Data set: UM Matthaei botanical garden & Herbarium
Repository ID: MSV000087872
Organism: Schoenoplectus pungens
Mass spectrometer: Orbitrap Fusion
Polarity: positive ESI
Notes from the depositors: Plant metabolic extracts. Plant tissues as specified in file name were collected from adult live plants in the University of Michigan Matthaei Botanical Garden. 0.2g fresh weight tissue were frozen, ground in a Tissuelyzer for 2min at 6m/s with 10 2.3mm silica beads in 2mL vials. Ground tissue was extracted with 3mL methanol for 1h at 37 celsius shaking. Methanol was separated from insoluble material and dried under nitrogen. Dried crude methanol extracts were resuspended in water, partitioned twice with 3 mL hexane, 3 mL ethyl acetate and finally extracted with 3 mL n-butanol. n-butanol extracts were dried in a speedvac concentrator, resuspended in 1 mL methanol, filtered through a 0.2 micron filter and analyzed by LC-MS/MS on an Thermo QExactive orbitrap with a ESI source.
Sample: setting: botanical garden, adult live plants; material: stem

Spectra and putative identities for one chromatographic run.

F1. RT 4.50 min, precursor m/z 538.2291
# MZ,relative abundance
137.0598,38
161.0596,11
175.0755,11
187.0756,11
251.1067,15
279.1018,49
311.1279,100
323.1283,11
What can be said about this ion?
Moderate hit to Dehydrodiconiferyl alcohol 4-O-beta-D-glucopyranoside, COc1cc(C2Oc3c(OC)cc(C=CCO)cc3C2CO)ccc1OC1OC(CO)C(O)C(O)C1O; C26H32O11 as [M+NH4]+. The formula is firmer than the structure. Belongs to Phenylpropanoids and polyketides > 2-arylbenzofuran flavonoids.
Assigned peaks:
311.1279 C19H19O4+
279.1018 C18H15O3+
251.1067 C17H15O2+
187.0756 C12H11O2+
175.0755 C11H11O2+
161.0596 C10H9O2+
137.0598 C8H9O2+

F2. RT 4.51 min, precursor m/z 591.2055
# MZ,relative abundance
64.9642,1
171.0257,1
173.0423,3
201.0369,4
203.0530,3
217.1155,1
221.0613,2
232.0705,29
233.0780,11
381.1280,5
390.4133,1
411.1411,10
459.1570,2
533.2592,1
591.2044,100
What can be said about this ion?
C27H36NaO13+; most likely C27H36O13 as [M+Na]+. No structure assigned.
Chance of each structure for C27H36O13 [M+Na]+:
Guaiacylglycerol beta-sinapyl ether 7-O-glucoside, COc1cc(C(OC2OC(CO)C(O)C(O)C2O)C(CO)Oc2c(OC)cc(C=CCO)cc2OC)ccc1O, p=27%
Citrusin B, COc1cc(C(O)C(CO)Oc2c(OC)cc(C=CCO)cc2OC)ccc1OC1OC(CO)C(O)C(O)C1O, p=19%
something else, p=54%
Assigned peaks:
591.2044 C27H36NaO13+ (precursor)
411.1411 C21H24NaO7+
232.0705 C11H13NaO4+•
221.0613 C15H9O2+
203.0530 C6H12NaO6+
201.0369 C6H10NaO6+
173.0423 C5H10NaO5+

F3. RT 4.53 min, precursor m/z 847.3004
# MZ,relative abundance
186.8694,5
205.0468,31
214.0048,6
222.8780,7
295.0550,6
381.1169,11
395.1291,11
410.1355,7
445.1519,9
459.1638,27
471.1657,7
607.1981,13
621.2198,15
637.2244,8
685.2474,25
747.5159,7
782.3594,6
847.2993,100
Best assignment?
No confident match or formula.

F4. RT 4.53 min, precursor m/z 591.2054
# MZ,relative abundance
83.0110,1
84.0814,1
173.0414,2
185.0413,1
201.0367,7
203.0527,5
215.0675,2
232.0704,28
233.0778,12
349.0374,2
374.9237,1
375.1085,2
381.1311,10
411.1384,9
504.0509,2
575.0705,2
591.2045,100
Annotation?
C27H36NaO13+; most likely C27H36O13 as [M+Na]+. No structure assigned.
Chance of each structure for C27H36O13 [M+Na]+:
Guaiacylglycerol beta-sinapyl ether 7-O-glucoside, COc1cc(C(OC2OC(CO)C(O)C(O)C2O)C(CO)Oc2c(OC)cc(C=CCO)cc2OC)ccc1O, p=46%
COc1cc(C=CCO)ccc1OC(CO)C(OC1OC(CO)C(O)C(O)C1O)c1cc(OC)c(O)c(OC)c1, p=13%
Citrusin B, COc1cc(C(O)C(CO)Oc2c(OC)cc(C=CCO)cc2OC)ccc1OC1OC(CO)C(O)C(O)C1O, p=6%
something else, p=35%
Assigned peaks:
591.2045 C27H36NaO13+ (precursor)
381.1311 C20H22NaO6+
375.1085 C19H19O8+
349.0374 C10H14NaO12+
232.0704 C11H13NaO4+•
203.0527 C6H12NaO6+
201.0367 C6H10NaO6+
83.0110 C2H4NaO2+

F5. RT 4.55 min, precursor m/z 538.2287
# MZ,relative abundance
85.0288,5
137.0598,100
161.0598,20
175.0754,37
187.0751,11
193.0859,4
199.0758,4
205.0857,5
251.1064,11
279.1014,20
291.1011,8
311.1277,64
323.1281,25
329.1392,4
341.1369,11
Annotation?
[M+NH4]+ of C26H32O11. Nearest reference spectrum Dehydrodiconiferyl alcohol 4-O-beta-D-glucopyranoside, COc1cc(C2Oc3c(OC)cc(C=CCO)cc3C2CO)ccc1OC1OC(CO)C(O)C(O)C1O; the fit is partial, so an isomer is as likely. Class: 2-arylbenzofuran flavonoids.
Assigned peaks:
329.1392 C19H21O5+
311.1277 C19H19O4+
279.1014 C18H15O3+
205.0857 C12H13O3+
199.0758 C13H11O2+
193.0859 C11H13O3+
187.0751 C12H11O2+
175.0754 C11H11O2+
161.0598 C10H9O2+
137.0598 C8H9O2+
85.0288 C4H5O2+

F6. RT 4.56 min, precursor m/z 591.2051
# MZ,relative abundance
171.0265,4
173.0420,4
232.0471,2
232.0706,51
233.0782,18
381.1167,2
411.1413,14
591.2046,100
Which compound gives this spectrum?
C27H36NaO13+; most likely C27H36O13 as [M+Na]+. No structure assigned.
Chance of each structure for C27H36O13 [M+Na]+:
Guaiacylglycerol beta-sinapyl ether 7-O-glucoside, COc1cc(C(OC2OC(CO)C(O)C(O)C2O)C(CO)Oc2c(OC)cc(C=CCO)cc2OC)ccc1O, p=27%
Citrusin B, COc1cc(C(O)C(CO)Oc2c(OC)cc(C=CCO)cc2OC)ccc1OC1OC(CO)C(O)C(O)C1O, p=19%
something else, p=54%
Assigned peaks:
591.2046 C27H36NaO13+ (precursor)
411.1413 C21H24NaO7+
381.1167 C16H22NaO9+
232.0706 C11H13NaO4+•
173.0420 C5H10NaO5+
171.0265 C5H8NaO5+

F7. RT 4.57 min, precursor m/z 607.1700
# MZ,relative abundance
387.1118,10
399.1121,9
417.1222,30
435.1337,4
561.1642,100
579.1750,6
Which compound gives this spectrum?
Unknown.

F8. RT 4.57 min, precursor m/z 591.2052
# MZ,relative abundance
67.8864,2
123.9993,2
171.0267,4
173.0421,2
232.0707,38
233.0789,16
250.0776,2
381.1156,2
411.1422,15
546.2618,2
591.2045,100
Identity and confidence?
C27H36NaO13+; most likely C27H36O13 as [M+Na]+. No structure assigned.
Chance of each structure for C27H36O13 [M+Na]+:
Guaiacylglycerol beta-sinapyl ether 7-O-glucoside, COc1cc(C(OC2OC(CO)C(O)C(O)C2O)C(CO)Oc2c(OC)cc(C=CCO)cc2OC)ccc1O, p=27%
Citrusin B, COc1cc(C(O)C(CO)Oc2c(OC)cc(C=CCO)cc2OC)ccc1OC1OC(CO)C(O)C(O)C1O, p=19%
something else, p=54%
Assigned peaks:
591.2045 C27H36NaO13+ (precursor)
411.1422 C21H24NaO7+
381.1156 C16H22NaO9+
233.0789 C11H14NaO4+
232.0707 C11H13NaO4+•
173.0421 C5H10NaO5+
171.0267 C5H8NaO5+

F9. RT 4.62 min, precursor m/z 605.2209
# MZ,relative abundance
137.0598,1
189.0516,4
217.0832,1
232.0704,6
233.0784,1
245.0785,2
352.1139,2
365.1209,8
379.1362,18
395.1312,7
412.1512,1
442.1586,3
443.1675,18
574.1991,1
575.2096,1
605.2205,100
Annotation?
C28H38NaO13+; most likely C28H38O13 as [M+Na]+. No structure assigned.
Chance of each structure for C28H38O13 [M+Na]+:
COc1cc(C=CCO)cc(OC)c1OC(CO)Cc1cc(OC)c(OC2OC(CO)C(O)C(O)C2O)c(OC)c1 (in silico), p=16%
COc1cc(C=CCO)cc(OC)c1OC(C)C(O)c1cc(OC)c(OC2OC(CO)C(O)C(O)C2O)c(OC)c1, p=7%
something else, p=77%
Assigned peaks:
605.2205 C28H38NaO13+ (precursor)
575.2096 C27H36NaO12+ (CH2O lost)
443.1675 C22H28NaO8+
395.1312 C17H24NaO9+
379.1362 C17H24NaO8+
365.1209 C16H22NaO8+
245.0785 C12H14NaO4+
233.0784 C11H14NaO4+
232.0704 C11H13NaO4+•
137.0598 C8H9O2+

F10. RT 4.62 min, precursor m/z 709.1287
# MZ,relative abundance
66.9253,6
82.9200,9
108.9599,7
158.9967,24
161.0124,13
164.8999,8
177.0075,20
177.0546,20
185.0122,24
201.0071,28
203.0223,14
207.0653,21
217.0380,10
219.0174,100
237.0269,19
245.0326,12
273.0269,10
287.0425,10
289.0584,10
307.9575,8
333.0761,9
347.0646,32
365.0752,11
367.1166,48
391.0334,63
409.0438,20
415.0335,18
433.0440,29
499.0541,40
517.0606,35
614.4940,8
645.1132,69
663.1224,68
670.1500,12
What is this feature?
Unassigned.

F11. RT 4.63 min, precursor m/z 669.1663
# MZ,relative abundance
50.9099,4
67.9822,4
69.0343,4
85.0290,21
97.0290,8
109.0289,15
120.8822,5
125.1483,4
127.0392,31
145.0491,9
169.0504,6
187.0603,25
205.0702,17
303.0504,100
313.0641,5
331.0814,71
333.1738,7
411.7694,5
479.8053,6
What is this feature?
C29H33O18+; most likely C29H32O18 as [M+H]+. No structure assigned. Likely class: Flavonoids.
Assigned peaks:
331.0814 C17H15O7+
303.0504 C15H11O7+
187.0603 C8H11O5+
169.0504 C8H9O4+
145.0491 C6H9O4+
127.0392 C6H7O3+
109.0289 C6H5O2+
97.0290 C5H5O2+
85.0290 C4H5O2+
69.0343 C4H5O+

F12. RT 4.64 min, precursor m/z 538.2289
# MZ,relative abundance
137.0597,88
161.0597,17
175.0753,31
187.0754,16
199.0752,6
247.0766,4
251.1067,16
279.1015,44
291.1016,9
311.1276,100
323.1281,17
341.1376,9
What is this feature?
[M+NH4]+ of C26H32O11. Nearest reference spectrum Dehydrodiconiferyl alcohol 4-O-beta-D-glucopyranoside, COc1cc(C2Oc3c(OC)cc(C=CCO)cc3C2CO)ccc1OC1OC(CO)C(O)C(O)C1O; the fit is partial, so an isomer is as likely. Belongs to 2-arylbenzofuran flavonoids.
Assigned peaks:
311.1276 C19H19O4+
291.1016 C19H15O3+
279.1015 C18H15O3+
251.1067 C17H15O2+
247.0766 C17H11O2+
199.0752 C13H11O2+
187.0754 C12H11O2+
175.0753 C11H11O2+
161.0597 C10H9O2+
137.0597 C8H9O2+

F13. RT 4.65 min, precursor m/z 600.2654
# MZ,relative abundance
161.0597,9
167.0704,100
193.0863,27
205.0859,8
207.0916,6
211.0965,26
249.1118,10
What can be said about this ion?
C28H42NO13+; most likely C28H38O13 as [M+NH4]+. No structure assigned.
Chance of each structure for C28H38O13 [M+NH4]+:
COc1cc(C=CCO)cc(OC)c1OC(CO)Cc1cc(OC)c(OC2OC(CO)C(O)C(O)C2O)c(OC)c1 (in silico), p=7%
COc1cc(CC(COC2OC(CO)C(O)C(O)C2O)Oc2c(OC)cc(C=CCO)cc2OC)cc(OC)c1O (in silico), p=4%
something else, p=89%
Assigned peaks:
211.0965 C11H15O4+
205.0859 C12H13O3+
193.0863 C11H13O3+
167.0704 C9H11O3+
161.0597 C10H9O2+

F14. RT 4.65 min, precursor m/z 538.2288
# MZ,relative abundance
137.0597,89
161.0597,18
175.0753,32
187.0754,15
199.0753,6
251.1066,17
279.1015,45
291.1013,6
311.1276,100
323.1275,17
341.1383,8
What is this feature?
Level 3: C26H32O11 | [M+NH4]+ | Dehydrodiconiferyl alcohol 4-O-beta-D-glucopyranoside or isomer | COc1cc(C2Oc3c(OC)cc(C=CCO)cc3C2CO)ccc1OC1OC(CO)C(O)C(O)C1O.
Assigned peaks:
341.1383 C20H21O5+
311.1276 C19H19O4+
279.1015 C18H15O3+
251.1066 C17H15O2+
199.0753 C13H11O2+
187.0754 C12H11O2+
175.0753 C11H11O2+
161.0597 C10H9O2+
137.0597 C8H9O2+

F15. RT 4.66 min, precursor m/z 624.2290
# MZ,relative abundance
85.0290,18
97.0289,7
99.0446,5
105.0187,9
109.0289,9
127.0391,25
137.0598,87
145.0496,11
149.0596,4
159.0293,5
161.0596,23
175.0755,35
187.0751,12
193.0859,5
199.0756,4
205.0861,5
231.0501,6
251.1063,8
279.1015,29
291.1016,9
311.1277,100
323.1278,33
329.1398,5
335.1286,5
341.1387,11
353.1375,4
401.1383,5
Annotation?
C29H38NO14+; most likely C29H34O14 as [M+NH4]+. No structure assigned. Likely class: 2-arylbenzofuran flavonoids.
Assigned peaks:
341.1387 C20H21O5+
335.1286 C21H19O4+
329.1398 C19H21O5+
323.1278 C20H19O4+
311.1277 C19H19O4+
291.1016 C19H15O3+
279.1015 C18H15O3+
231.0501 C9H11O7+
205.0861 C12H13O3+
199.0756 C13H11O2+
193.0859 C11H13O3+
187.0751 C12H11O2+
175.0755 C11H11O2+
161.0596 C10H9O2+
159.0293 C6H7O5+
149.0596 C9H9O2+
145.0496 C6H9O4+
137.0598 C8H9O2+
127.0391 C6H7O3+
109.0289 C6H5O2+
105.0187 C3H5O4+
99.0446 C5H7O2+
97.0289 C5H5O2+
85.0290 C4H5O2+

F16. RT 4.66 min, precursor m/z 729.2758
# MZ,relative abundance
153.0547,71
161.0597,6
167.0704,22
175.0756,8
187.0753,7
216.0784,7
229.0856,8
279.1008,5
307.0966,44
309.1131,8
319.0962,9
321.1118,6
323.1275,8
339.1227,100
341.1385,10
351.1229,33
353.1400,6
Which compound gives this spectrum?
Composition C37H45O15+; not identified further.
Assigned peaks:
353.1400 C21H21O5+
351.1229 C21H19O5+
341.1385 C20H21O5+
339.1227 C20H19O5+
309.1131 C19H17O4+
307.0966 C19H15O4+
187.0753 C12H11O2+
175.0756 C11H11O2+
167.0704 C9H11O3+
161.0597 C10H9O2+
153.0547 C8H9O3+

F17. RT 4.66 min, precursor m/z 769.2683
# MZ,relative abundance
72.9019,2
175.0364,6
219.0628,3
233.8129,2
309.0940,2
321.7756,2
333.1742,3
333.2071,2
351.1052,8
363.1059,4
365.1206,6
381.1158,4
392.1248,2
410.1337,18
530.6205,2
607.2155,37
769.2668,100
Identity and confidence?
C37H46NaO16+; most likely C37H46O16 as [M+Na]+. No structure assigned.
Chance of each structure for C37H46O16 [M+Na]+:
COc1cc(C2OCC3C(c4cc(OC)c(OC(CO)C(O)c5ccc(OC6OC(CO)C(O)C(O)C6O)c(OC)c5)c(OC)c4)OCC23)ccc1O (in silico), p=14%
COc1cc(C2OC(c3cc(OC)c(OC(CO)C(O)c4ccc(OC5OC(CO)C(O)C(O)C5O)c(OC)c4)c(OC)c3)C3COCC23)ccc1O, p=4%
something else, p=82%
Assigned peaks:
769.2668 C37H46NaO16+ (precursor)
607.2155 C31H36NaO11+
410.1337 C21H23NaO7+•
381.1158 C16H22NaO9+
365.1206 C16H22NaO8+
363.1059 C16H20NaO8+
351.1052 C15H20NaO8+
333.2071 C20H29O4+
219.0628 C10H12NaO4+
175.0364 C8H8NaO3+

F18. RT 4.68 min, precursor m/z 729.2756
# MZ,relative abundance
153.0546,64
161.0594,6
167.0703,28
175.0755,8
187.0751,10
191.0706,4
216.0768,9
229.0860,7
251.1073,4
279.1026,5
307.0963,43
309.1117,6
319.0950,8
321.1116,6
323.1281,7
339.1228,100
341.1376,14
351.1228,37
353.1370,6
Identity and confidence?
Composition C37H45O15+; not identified further.
Assigned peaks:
351.1228 C21H19O5+
339.1228 C20H19O5+
323.1281 C20H19O4+
307.0963 C19H15O4+
279.1026 C18H15O3+
251.1073 C17H15O2+
229.0860 C14H13O3+
191.0706 C11H11O3+
187.0751 C12H11O2+
175.0755 C11H11O2+
167.0703 C9H11O3+
161.0594 C10H9O2+
153.0546 C8H9O3+
